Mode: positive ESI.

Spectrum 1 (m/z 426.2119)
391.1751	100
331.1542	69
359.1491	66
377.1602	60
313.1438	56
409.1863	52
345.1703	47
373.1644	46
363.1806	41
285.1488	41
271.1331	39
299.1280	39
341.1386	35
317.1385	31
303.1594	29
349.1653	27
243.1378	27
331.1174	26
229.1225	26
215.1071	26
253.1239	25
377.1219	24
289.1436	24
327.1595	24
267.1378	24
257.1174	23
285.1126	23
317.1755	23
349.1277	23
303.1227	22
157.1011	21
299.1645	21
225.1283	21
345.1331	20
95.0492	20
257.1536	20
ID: C21H32NO8+; most likely C21H28O8 as [M+NH4]+. No structure assigned. Elutes at 7.1 min.
Assigned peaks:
- 409.1863 C21H29O8+ (loss of NH3)
- 391.1751 C21H27O7+ (loss of H2O + NH3)
- 377.1602 C20H25O7+ (loss of CH7NO)
- 373.1644 C21H25O6+ (loss of 2 H2O + NH3)
- 363.1806 C20H27O6+ (loss of CH5NO2)
- 359.1491 C20H23O6+ (loss of CH9NO2)
- 349.1653 C19H25O6+ (loss of C2H7NO2)
- 349.1277 C18H21O7+ (loss of C3H11NO)
- 345.1703 C20H25O5+ (loss of CH7NO3)
- 345.1331 C19H21O6+ (loss of C2H11NO2)
- 341.1386 C20H21O5+ (loss of CH11NO3)
- 331.1542 C19H23O5+ (loss of C2H9NO3)
- 331.1174 C18H19O6+ (loss of C3H13NO2)
- 327.1595 C20H23O4+ (loss of CH9NO4)
- 317.1755 C19H25O4+ (loss of C2H7NO4)
- 317.1385 C18H21O5+ (loss of C3H11NO3)
- 313.1438 C19H21O4+ (loss of C2H11NO4)
- 303.1594 C18H23O4+ (loss of C3H9NO4)
- 299.1645 C19H23O3+ (loss of C2H9NO5)
- 299.1280 C18H19O4+ (loss of C3H13NO4)
- 289.1436 C17H21O4+ (loss of C4H11NO4)
- 285.1488 C18H21O3+ (loss of C3H11NO5)
- 267.1378 C18H19O2+ (loss of C3H13NO6)
- 257.1536 C17H21O2+ (loss of C4H11NO6)
- 243.1378 C16H19O2+ (loss of C5H13NO6)
- 229.1225 C15H17O2+ (loss of C6H15NO6)
- 225.1283 C16H17O+
- 215.1071 C14H15O2+
- 157.1011 C12H13+
- 95.0492 C6H7O+

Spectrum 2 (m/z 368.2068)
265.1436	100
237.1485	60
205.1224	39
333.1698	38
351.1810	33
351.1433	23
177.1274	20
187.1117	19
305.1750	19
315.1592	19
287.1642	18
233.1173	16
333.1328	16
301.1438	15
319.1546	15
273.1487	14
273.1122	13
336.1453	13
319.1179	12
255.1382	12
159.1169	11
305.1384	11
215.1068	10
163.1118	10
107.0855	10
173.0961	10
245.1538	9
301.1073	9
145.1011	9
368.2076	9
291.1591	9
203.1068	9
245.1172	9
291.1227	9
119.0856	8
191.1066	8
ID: C19H30NO6+; most likely C19H26O6 as [M+NH4]+. No structure assigned. Elutes at 7.1 min.
Assigned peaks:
- 368.2076 precursor
- 351.1810 C19H27O6+ (loss of NH3)
- 333.1698 C19H25O5+ (loss of H2O + NH3)
- 319.1546 C18H23O5+ (loss of CH7NO)
- 315.1592 C19H23O4+ (loss of 2 H2O + NH3)
- 305.1750 C18H25O4+ (loss of CH5NO2)
- 305.1384 C17H21O5+ (loss of C2H9NO)
- 301.1438 C18H21O4+ (loss of CH9NO2)
- 291.1591 C17H23O4+ (loss of C2H7NO2)
- 291.1227 C16H19O5+ (loss of C3H11NO)
- 287.1642 C18H23O3+ (loss of CH7NO3)
- 273.1487 C17H21O3+ (loss of C2H9NO3)
- 273.1122 C16H17O4+ (loss of C3H13NO2)
- 265.1436 C15H21O4+ (loss of C4H9NO2)
- 255.1382 C17H19O2+ (loss of C2H11NO4)
- 245.1538 C16H21O2+ (loss of C3H9NO4)
- 237.1485 C14H21O3+ (loss of C5H9NO3)
- 233.1173 C14H17O3+ (loss of C5H13NO3)
- 205.1224 C13H17O2+ (loss of C6H13NO4)
- 203.1068 C13H15O2+ (loss of C6H15NO4)
- 191.1066 C12H15O2+ (loss of C7H15NO4)
- 187.1117 C13H15O+ (loss of C6H15NO5)
- 177.1274 C12H17O+ (loss of C7H13NO5)
- 173.0961 C12H13O+ (loss of C7H17NO5)
- 163.1118 C11H15O+
- 159.1169 C12H15+
- 145.1011 C11H13+
- 119.0856 C9H11+
- 107.0855 C8H11+

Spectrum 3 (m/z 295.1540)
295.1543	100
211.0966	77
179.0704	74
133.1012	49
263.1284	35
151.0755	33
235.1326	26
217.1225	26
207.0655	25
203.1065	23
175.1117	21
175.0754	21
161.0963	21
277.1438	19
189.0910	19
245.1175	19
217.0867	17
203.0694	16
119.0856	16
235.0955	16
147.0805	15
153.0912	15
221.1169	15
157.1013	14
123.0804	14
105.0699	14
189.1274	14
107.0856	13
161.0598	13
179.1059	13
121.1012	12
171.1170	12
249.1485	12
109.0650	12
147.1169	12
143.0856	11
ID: C16H23O5+; most likely C16H22O5 as [M+H]+. No structure assigned. Elutes at 7.1 min.
Assigned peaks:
- 295.1543 precursor
- 277.1438 C16H21O4+ (loss of H2O)
- 263.1284 C15H19O4+ (loss of CH4O)
- 249.1485 C15H21O3+ (loss of CH2O2)
- 245.1175 C15H17O3+ (loss of CH6O2)
- 235.1326 C14H19O3+ (loss of C2H4O2)
- 221.1169 C13H17O3+ (loss of C3H6O2)
- 217.1225 C14H17O2+ (loss of C2H6O3)
- 217.0867 C13H13O3+ (loss of C3H10O2)
- 211.0966 C11H15O4+ (loss of C5H8O)
- 207.0655 C11H11O4+ (loss of C5H12O)
- 203.1065 C13H15O2+ (loss of C3H8O3)
- 189.1274 C13H17O+ (loss of C3H6O4)
- 189.0910 C12H13O2+ (loss of C4H10O3)
- 179.1059 C11H15O2+ (loss of C5H8O3)
- 179.0704 C10H11O3+ (loss of C6H12O2)
- 175.1117 C12H15O+ (loss of C4H8O4)
- 175.0754 C11H11O2+ (loss of C5H12O3)
- 171.1170 C13H15+ (loss of C3H8O5)
- 161.0963 C11H13O+ (loss of C5H10O4)
- 161.0598 C10H9O2+ (loss of C6H14O3)
- 157.1013 C12H13+ (loss of C4H10O5)
- 153.0912 C9H13O2+ (loss of C7H10O3)
- 151.0755 C9H11O2+ (loss of C7H12O3)
- 147.1169 C11H15+ (loss of C5H8O5)
- 147.0805 C10H11O+ (loss of C6H12O4)
- 143.0856 C11H11+ (loss of C5H12O5)
- 133.1012 C10H13+ (loss of C6H10O5)
- 123.0804 C8H11O+ (loss of C8H12O4)
- 121.1012 C9H13+ (loss of C7H10O5)
- 119.0856 C9H11+ (loss of C7H12O5)
- 109.0650 C7H9O+ (loss of C9H14O4)
- 107.0856 C8H11+ (loss of C8H12O5)
- 105.0699 C8H9+ (loss of C8H14O5)

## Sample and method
Instrument: Q Exactive
Study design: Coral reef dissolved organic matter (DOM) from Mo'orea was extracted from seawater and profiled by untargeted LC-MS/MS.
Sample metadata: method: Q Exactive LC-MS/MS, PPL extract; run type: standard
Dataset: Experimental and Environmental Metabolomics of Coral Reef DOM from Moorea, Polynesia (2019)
